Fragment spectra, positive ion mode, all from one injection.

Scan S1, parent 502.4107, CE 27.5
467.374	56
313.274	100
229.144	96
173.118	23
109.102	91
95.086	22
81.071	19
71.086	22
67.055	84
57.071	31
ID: Ion formula probably C28H56NO6+.
Peak formulas, by exact mass: 57.071 = C4H9+; 67.055 = C5H7+; 71.086 = C5H11+; 81.071 = C6H9+; 95.086 = C7H11+; 109.102 = C8H13+; 173.118 = C9H17O3+; 229.144 = C12H21O4+; 313.274 = C19H37O3+; 467.374 = C28H51O5+

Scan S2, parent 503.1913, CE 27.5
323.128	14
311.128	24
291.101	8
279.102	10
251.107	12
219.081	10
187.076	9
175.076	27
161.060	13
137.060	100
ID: The ion is C26H31O10+. Estimated probability 1.00.
Peak formulas, by exact mass: 137.060 = C8H9O2+; 161.060 = C10H9O2+; 175.076 = C11H11O2+; 187.076 = C12H11O2+; 219.081 = C16H11O+; 251.107 = C17H15O2+; 279.102 = C18H15O3+; 311.128 = C19H19O4+; 323.128 = C20H19O4+

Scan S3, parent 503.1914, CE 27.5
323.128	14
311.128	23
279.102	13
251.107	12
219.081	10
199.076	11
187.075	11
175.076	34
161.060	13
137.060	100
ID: Dehydrodiconiferyl alcohol 4-O-beta-D-glucopyranoside, C26H32O11, [M+H-H2O]+, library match (level 2). SMILES OC1C(O)C(CO)OC(Oc2ccc(C3Oc4c(OC)cc(C=CCO)cc4C3CO)cc2OC)C1O Isomers are not excluded.
Peak formulas, by exact mass: 137.060 = C8H9O2+; 161.060 = C10H9O2+; 175.076 = C11H11O2+; 187.075 = C12H11O2+; 199.076 = C13H11O2+; 219.081 = C16H11O+; 251.107 = C17H15O2+; 279.102 = C18H15O3+; 311.128 = C19H19O4+; 323.128 = C20H19O4+

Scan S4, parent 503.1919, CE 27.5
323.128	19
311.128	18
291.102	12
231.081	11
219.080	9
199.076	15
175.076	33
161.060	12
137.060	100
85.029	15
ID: The ion is C26H31O10+. Estimated probability 1.00.
Peak formulas, by exact mass: 85.029 = C4H5O2+; 137.060 = C8H9O2+; 161.060 = C10H9O2+; 175.076 = C11H11O2+; 199.076 = C13H11O2+; 219.080 = C16H11O+; 231.081 = C17H11O+; 291.102 = C19H15O3+; 311.128 = C19H19O4+; 323.128 = C20H19O4+

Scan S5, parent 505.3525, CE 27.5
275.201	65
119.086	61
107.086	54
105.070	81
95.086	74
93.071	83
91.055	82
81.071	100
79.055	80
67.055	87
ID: The ion is C30H49O6+. Estimated probability 1.00.
Peak formulas, by exact mass: 67.055 = C5H7+; 79.055 = C6H7+; 81.071 = C6H9+; 91.055 = C7H7+; 93.071 = C7H9+; 95.086 = C7H11+; 105.070 = C8H9+; 107.086 = C8H11+; 119.086 = C9H11+; 275.201 = C18H27O2+

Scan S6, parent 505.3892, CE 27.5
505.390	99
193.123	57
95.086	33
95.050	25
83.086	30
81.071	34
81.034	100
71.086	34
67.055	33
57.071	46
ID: The ion is C31H53O5+. Estimated probability 0.97.
Peak formulas, by exact mass: 57.071 = C4H9+; 67.055 = C5H7+; 71.086 = C5H11+; 81.034 = C5H5O+; 81.071 = C6H9+; 83.086 = C6H11+; 95.050 = C6H7O+; 95.086 = C7H11+; 193.123 = C12H17O2+; 505.390 = C31H53O5+ (precursor)

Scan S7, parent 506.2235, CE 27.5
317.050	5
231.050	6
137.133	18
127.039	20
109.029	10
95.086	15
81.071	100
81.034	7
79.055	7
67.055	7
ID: Likely formula C22H32O12 ([M+NH4]+, ion C22H36NO12+). Class: Saccharolipids. Estimated probability 0.97.
Peak formulas, by exact mass: 67.055 = C5H7+; 79.055 = C6H7+; 81.034 = C5H5O+; 81.071 = C6H9+; 95.086 = C7H11+; 109.029 = C6H5O2+; 127.039 = C6H7O3+; 137.133 = C10H17+; 231.050 = C9H11O7+; 317.050 = C12H13O10+

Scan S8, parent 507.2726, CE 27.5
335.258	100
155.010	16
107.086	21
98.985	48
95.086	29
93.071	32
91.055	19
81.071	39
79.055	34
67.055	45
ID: [M+H]+ of LPG 18:3, C24H43O9P. Estimated probability 0.90.
Peak formulas, by exact mass: 67.055 = C5H7+; 79.055 = C6H7+; 81.071 = C6H9+; 91.055 = C7H7+; 93.071 = C7H9+; 95.086 = C7H11+; 98.985 = H4O4P+; 107.086 = C8H11+; 155.010 = C3H8O5P+; 335.258 = C21H35O3+

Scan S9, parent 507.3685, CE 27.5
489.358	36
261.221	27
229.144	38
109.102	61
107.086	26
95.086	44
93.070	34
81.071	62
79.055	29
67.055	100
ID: The ion is C30H51O6+. Estimated probability 0.99.
Peak formulas, by exact mass: 67.055 = C5H7+; 79.055 = C6H7+; 81.071 = C6H9+; 93.070 = C7H9+; 95.086 = C7H11+; 107.086 = C8H11+; 109.102 = C8H13+; 229.144 = C12H21O4+; 261.221 = C18H29O+; 489.358 = C30H49O5+

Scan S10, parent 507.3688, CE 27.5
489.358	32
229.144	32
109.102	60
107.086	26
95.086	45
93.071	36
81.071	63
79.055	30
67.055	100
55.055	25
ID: The ion is C30H51O6+. Estimated probability 0.99.
Peak formulas, by exact mass: 55.055 = C4H7+; 67.055 = C5H7+; 79.055 = C6H7+; 81.071 = C6H9+; 93.071 = C7H9+; 95.086 = C7H11+; 107.086 = C8H11+; 109.102 = C8H13+; 229.144 = C12H21O4+; 489.358 = C30H49O5+

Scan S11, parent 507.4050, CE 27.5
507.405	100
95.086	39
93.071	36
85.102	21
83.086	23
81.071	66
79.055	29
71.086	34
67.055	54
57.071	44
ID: Ion formula probably C31H55O5+.
Peak formulas, by exact mass: 57.071 = C4H9+; 67.055 = C5H7+; 71.086 = C5H11+; 79.055 = C6H7+; 81.071 = C6H9+; 83.086 = C6H11+; 85.102 = C6H13+; 93.071 = C7H9+; 95.086 = C7H11+; 507.405 = C31H55O5+ (precursor)

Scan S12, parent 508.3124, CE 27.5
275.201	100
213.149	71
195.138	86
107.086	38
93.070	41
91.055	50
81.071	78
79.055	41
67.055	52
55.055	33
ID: Likely formula C24H42O10 ([M+NH4]+, ion C24H46NO10+). Estimated probability 0.94.
Peak formulas, by exact mass: 55.055 = C4H7+; 67.055 = C5H7+; 79.055 = C6H7+; 81.071 = C6H9+; 91.055 = C7H7+; 93.070 = C7H9+; 107.086 = C8H11+; 195.138 = C12H19O2+; 213.149 = C12H21O3+; 275.201 = C18H27O2+

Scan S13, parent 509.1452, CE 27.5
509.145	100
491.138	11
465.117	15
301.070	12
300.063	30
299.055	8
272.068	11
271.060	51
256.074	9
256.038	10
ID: Likely formula C27H24O10 ([M+H]+, ion C27H25O10+). Estimated probability 0.91.
Peak formulas, by exact mass: 256.038 = C14H8O5+•; 256.074 = C15H12O4+•; 271.060 = C15H11O5+; 272.068 = C15H12O5+•; 299.055 = C16H11O6+; 300.063 = C16H12O6+•; 301.070 = C16H13O6+; 509.145 = C27H25O10+ (precursor)

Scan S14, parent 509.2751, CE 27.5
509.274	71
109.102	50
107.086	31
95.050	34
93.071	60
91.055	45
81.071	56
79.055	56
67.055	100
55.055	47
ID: The ion is C27H41O9+. Estimated probability 0.93.
Peak formulas, by exact mass: 55.055 = C4H7+; 67.055 = C5H7+; 79.055 = C6H7+; 81.071 = C6H9+; 91.055 = C7H7+; 93.071 = C7H9+; 95.050 = C6H7O+; 107.086 = C8H11+; 109.102 = C8H13+; 509.274 = C27H41O9+ (precursor)

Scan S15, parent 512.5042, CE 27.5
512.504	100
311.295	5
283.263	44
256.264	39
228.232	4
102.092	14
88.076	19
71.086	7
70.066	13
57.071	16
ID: The ion is C32H66NO3+. Estimated probability 0.99.
Peak formulas, by exact mass: 57.071 = C4H9+; 71.086 = C5H11+; 228.232 = C14H30NO+; 256.264 = C16H34NO+; 283.263 = C18H35O2+; 311.295 = C20H39O2+; 512.504 = C32H66NO3+ (precursor)

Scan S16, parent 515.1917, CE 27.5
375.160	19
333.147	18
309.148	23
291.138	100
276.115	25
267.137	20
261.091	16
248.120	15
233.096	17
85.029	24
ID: The ion is C27H31O10+. Estimated probability 0.94.
Peak formulas, by exact mass: 85.029 = C4H5O2+; 233.096 = C17H13O+; 248.120 = C18H16O+•; 261.091 = C18H13O2+; 276.115 = C19H16O2+•; 291.138 = C20H19O2+; 375.160 = C24H23O4+

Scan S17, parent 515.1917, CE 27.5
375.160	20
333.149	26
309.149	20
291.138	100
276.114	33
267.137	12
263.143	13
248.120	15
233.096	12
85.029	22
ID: The ion is C27H31O10+. Estimated probability 0.94.
Peak formulas, by exact mass: 85.029 = C4H5O2+; 233.096 = C17H13O+; 248.120 = C18H16O+•; 263.143 = C19H19O+; 276.114 = C19H16O2+•; 291.138 = C20H19O2+; 309.149 = C20H21O3+; 333.149 = C22H21O3+; 375.160 = C24H23O4+

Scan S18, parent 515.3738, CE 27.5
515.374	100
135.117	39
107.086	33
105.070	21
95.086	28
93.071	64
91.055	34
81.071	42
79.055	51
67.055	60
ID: The ion is C32H51O5+. Estimated probability 0.99.
Peak formulas, by exact mass: 67.055 = C5H7+; 79.055 = C6H7+; 81.071 = C6H9+; 91.055 = C7H7+; 93.071 = C7H9+; 95.086 = C7H11+; 105.070 = C8H9+; 107.086 = C8H11+; 135.117 = C10H15+; 515.374 = C32H51O5+ (precursor)

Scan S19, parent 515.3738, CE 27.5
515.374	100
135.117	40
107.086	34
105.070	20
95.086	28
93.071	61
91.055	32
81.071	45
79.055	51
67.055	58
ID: The ion is C32H51O5+. Estimated probability 0.99.
Peak formulas, by exact mass: 67.055 = C5H7+; 79.055 = C6H7+; 81.071 = C6H9+; 91.055 = C7H7+; 93.071 = C7H9+; 95.086 = C7H11+; 105.070 = C8H9+; 107.086 = C8H11+; 135.117 = C10H15+; 515.374 = C32H51O5+ (precursor)

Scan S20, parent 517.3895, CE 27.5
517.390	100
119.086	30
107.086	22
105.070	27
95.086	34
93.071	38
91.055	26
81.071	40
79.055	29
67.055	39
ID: The ion is C32H53O5+. Estimated probability 0.98.
Peak formulas, by exact mass: 67.055 = C5H7+; 79.055 = C6H7+; 81.071 = C6H9+; 91.055 = C7H7+; 93.071 = C7H9+; 95.086 = C7H11+; 105.070 = C8H9+; 107.086 = C8H11+; 119.086 = C9H11+; 517.390 = C32H53O5+ (precursor)

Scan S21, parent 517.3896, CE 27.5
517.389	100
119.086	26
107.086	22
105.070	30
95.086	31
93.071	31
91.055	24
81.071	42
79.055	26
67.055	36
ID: The ion is C32H53O5+. Estimated probability 0.98.
Peak formulas, by exact mass: 67.055 = C5H7+; 79.055 = C6H7+; 81.071 = C6H9+; 91.055 = C7H7+; 93.071 = C7H9+; 95.086 = C7H11+; 105.070 = C8H9+; 107.086 = C8H11+; 119.086 = C9H11+; 517.389 = C32H53O5+ (precursor)

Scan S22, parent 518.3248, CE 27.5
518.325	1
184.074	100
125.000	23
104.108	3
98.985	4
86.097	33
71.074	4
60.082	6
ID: LPC 18:3, C26H48NO7P, [M+H]+; lysophosphatidylcholine by its class-specific fragments.
Peak formulas, by exact mass: 60.082 = C3H10N+; 86.097 = C5H12N+; 125.000 = C2H6O4P+; 184.074 = C5H15NO4P+; 518.325 = C26H49NO7P+ (precursor)

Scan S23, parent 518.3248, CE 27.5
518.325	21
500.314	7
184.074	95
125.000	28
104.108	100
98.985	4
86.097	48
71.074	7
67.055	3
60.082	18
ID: [M+H]+ of LPC 18:3, C26H48NO7P (rule-based lipid annotation).
Peak formulas, by exact mass: 60.082 = C3H10N+; 86.097 = C5H12N+; 98.985 = H4O4P+; 104.108 = C5H14NO+; 125.000 = C2H6O4P+; 184.074 = C5H15NO4P+; 500.314 = C26H47NO6P+; 518.325 = C26H49NO7P+ (precursor)

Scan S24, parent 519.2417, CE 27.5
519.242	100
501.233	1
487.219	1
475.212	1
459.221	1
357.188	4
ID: Likely formula C22H40O12 ([M+Na]+, ion C22H40NaO12+). Estimated probability 0.95.
Peak formulas, by exact mass: 357.188 = C16H30NaO7+; 459.221 = C20H36NaO10+; 501.233 = C22H38NaO11+; 519.242 = C22H40NaO12+ (precursor)
Structure candidates for C22H40O12 [M+Na]+, most likely first: CC(C)CCCCCCC(=O)OCC1OC(OC2OC(CO)C(O)C(O)C2O)C(O)C(O)C1O 0.04; COC(=O)CCCCCCCCOC1OC(C)C(O)C(O)C1OC1OC(CO)C(O)C(O)C1O 0.04; COC(=O)CCCCCCCCOC1CC(O)C(OC2OC(CO)C(O)C(O)C2O)C(CO)O1 0.03; COC(=O)CCCCCCCCOC1OC(CO)C(O)CC1OC1OC(CO)C(O)C(O)C1O 0.03; CCCCCCCCCC(=O)OCC1OC(OC2OC(CO)C(O)C(O)C2O)C(O)C(O)C1O 0.03; other 0.83

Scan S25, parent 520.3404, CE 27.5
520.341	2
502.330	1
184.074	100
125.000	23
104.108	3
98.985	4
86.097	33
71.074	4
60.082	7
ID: LPC 18:2, C26H50NO7P, [M+H]+; lysophosphatidylcholine by its class-specific fragments.
Peak formulas, by exact mass: 60.082 = C3H10N+; 86.097 = C5H12N+; 125.000 = C2H6O4P+; 184.074 = C5H15NO4P+; 520.341 = C26H51NO7P+ (precursor)

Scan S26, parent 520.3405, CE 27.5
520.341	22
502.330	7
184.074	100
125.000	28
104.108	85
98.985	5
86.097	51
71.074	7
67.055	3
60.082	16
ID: Level 3: LPC 18:2 | C26H50NO7P | [M+H]+.
Peak formulas, by exact mass: 60.082 = C3H10N+; 86.097 = C5H12N+; 98.985 = H4O4P+; 104.108 = C5H14NO+; 125.000 = C2H6O4P+; 184.074 = C5H15NO4P+; 502.330 = C26H49NO6P+; 520.341 = C26H51NO7P+ (precursor)

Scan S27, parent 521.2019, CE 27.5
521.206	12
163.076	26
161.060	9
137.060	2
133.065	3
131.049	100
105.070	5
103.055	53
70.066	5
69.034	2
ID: The ion is C26H33O11+. Estimated probability 1.00.
Peak formulas, by exact mass: 103.055 = C8H7+; 105.070 = C8H9+; 131.049 = C9H7O+; 161.060 = C10H9O2+; 163.076 = C10H11O2+; 521.206 = C26H33O11+ (precursor)

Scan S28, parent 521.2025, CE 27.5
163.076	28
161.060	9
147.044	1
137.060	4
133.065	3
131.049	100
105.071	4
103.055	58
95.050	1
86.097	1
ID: The ion is C26H33O11+. Estimated probability 1.00.
Peak formulas, by exact mass: 103.055 = C8H7+; 105.071 = C8H9+; 131.049 = C9H7O+; 161.060 = C10H9O2+; 163.076 = C10H11O2+

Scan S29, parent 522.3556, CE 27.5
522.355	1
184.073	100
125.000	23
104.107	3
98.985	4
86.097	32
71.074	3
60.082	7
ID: Lipid: LPC 18:1 (C26H52NO7P, [M+H]+).
Peak formulas, by exact mass: 60.082 = C3H10N+; 86.097 = C5H12N+; 125.000 = C2H6O4P+; 184.073 = C5H15NO4P+; 522.355 = C26H53NO7P+ (precursor)

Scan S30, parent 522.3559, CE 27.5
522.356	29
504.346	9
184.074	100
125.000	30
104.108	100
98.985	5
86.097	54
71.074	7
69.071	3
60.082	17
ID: Level 3: LPC 18:1 | C26H52NO7P | [M+H]+.
Peak formulas, by exact mass: 60.082 = C3H10N+; 86.097 = C5H12N+; 98.985 = H4O4P+; 104.108 = C5H14NO+; 125.000 = C2H6O4P+; 184.074 = C5H15NO4P+; 504.346 = C26H51NO6P+; 522.356 = C26H53NO7P+ (precursor)

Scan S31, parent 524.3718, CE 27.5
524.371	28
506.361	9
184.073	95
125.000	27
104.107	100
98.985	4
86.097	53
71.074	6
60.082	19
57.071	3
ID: Fragments are those of a lysophosphatidylcholine. Mass fits LPC 18:0, C26H54NO7P, as [M+H]+.
Peak formulas, by exact mass: 60.082 = C3H10N+; 86.097 = C5H12N+; 104.107 = C5H14NO+; 125.000 = C2H6O4P+; 184.073 = C5H15NO4P+; 506.361 = C26H53NO6P+; 524.371 = C26H55NO7P+ (precursor)

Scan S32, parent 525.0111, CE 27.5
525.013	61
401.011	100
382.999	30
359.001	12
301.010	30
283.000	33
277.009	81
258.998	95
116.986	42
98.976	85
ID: Best formula C17H7ClF2N8O8 as [M+H]+; not identified further.
Peak formulas, by exact mass: 382.999 = C14H6ClF2N4O5+; 525.013 = C17H8ClF2N8O8+ (precursor)

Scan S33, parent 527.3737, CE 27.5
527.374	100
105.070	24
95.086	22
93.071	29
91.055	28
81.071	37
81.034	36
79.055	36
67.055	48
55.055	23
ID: The ion is C33H51O5+. Estimated probability 0.97.
Peak formulas, by exact mass: 55.055 = C4H7+; 67.055 = C5H7+; 79.055 = C6H7+; 81.034 = C5H5O+; 81.071 = C6H9+; 91.055 = C7H7+; 93.071 = C7H9+; 95.086 = C7H11+; 105.070 = C8H9+; 527.374 = C33H51O5+ (precursor)

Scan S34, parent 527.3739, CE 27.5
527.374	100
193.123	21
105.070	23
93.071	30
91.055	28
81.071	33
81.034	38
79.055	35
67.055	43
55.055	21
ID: The ion is C33H51O5+. Estimated probability 0.97.
Peak formulas, by exact mass: 55.055 = C4H7+; 67.055 = C5H7+; 79.055 = C6H7+; 81.034 = C5H5O+; 81.071 = C6H9+; 91.055 = C7H7+; 93.071 = C7H9+; 105.070 = C8H9+; 193.123 = C12H17O2+; 527.374 = C33H51O5+ (precursor)

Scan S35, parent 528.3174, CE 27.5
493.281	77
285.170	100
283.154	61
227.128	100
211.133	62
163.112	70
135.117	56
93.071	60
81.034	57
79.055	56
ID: Likely formula C27H42O9 ([M+NH4]+, ion C27H46NO9+). Estimated probability 0.92.
Peak formulas, by exact mass: 79.055 = C6H7+; 81.034 = C5H5O+; 93.071 = C7H9+; 135.117 = C10H15+; 163.112 = C11H15O+; 211.133 = C12H19O3+; 227.128 = C12H19O4+; 283.154 = C15H23O5+; 285.170 = C15H25O5+; 493.281 = C27H41O8+

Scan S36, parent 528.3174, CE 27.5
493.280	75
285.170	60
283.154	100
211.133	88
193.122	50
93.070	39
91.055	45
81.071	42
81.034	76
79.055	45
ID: Likely formula C27H42O9 ([M+NH4]+, ion C27H46NO9+). Estimated probability 0.93.
Peak formulas, by exact mass: 79.055 = C6H7+; 81.034 = C5H5O+; 81.071 = C6H9+; 91.055 = C7H7+; 93.070 = C7H9+; 193.122 = C12H17O2+; 211.133 = C12H19O3+; 283.154 = C15H23O5+; 285.170 = C15H25O5+; 493.280 = C27H41O8+

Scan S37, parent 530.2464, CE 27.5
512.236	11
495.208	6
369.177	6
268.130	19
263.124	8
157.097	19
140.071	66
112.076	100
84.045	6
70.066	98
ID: Likely formula C22H35N5O10 ([M+H]+, ion C22H36N5O10+). Estimated probability 1.00.
Peak formulas, by exact mass: 70.066 = C4H8N+; 84.045 = C4H6NO+; 112.076 = C6H10NO+; 140.071 = C7H10NO2+; 157.097 = C7H13N2O2+; 263.124 = C10H19N2O6+; 268.130 = C12H18N3O4+; 495.208 = C22H31N4O9+; 512.236 = C22H34N5O9+

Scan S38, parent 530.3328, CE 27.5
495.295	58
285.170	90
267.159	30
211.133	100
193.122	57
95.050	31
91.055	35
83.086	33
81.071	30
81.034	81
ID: Likely formula C27H44O9 ([M+NH4]+, ion C27H48NO9+). Estimated probability 0.97.
Peak formulas, by exact mass: 81.034 = C5H5O+; 81.071 = C6H9+; 83.086 = C6H11+; 91.055 = C7H7+; 95.050 = C6H7O+; 193.122 = C12H17O2+; 211.133 = C12H19O3+; 267.159 = C15H23O4+; 285.170 = C15H25O5+; 495.295 = C27H43O8+

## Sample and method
Species named by the depositors: Juncus setchuensis
Acquired on: Q Exactive
Title: Reference metabolome of Juncus setchuensis, several tissues, redundant spectra removed
